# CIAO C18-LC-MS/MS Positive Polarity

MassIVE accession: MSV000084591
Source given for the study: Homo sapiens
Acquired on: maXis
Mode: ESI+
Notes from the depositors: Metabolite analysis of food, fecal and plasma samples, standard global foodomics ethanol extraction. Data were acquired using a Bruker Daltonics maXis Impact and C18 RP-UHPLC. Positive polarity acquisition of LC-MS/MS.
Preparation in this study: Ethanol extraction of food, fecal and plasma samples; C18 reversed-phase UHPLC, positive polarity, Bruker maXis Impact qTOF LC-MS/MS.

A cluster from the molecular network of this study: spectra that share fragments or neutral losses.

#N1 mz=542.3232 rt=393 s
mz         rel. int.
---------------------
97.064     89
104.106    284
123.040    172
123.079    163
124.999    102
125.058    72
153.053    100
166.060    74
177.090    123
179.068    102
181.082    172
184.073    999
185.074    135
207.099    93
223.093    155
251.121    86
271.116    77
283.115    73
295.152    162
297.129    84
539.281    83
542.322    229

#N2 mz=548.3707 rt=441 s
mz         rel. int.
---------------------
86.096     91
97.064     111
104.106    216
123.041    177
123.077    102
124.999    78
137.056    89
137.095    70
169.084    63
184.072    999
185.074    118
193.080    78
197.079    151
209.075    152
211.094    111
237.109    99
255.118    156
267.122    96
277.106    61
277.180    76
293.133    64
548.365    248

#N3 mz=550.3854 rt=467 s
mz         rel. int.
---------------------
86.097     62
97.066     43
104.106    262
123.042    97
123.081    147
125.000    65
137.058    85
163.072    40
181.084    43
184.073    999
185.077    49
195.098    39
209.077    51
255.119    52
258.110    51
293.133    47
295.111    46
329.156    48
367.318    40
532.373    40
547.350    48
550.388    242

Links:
N3 vs N2: delta m/z 2.015, +H2
N3 vs N1: delta m/z 8.062, +H8

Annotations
N3: Level 3: LPC 20:1 | C28H56NO7P | [M+H]+.
N2: Level 3: LPC 20:2 | C28H54NO7P | [M+H]+. Double-bond position and branching are not determined.
N1: Lipid: LPC 20:5 (C28H48NO7P, [M+H]+). The chain is known only by its carbons and double bonds.
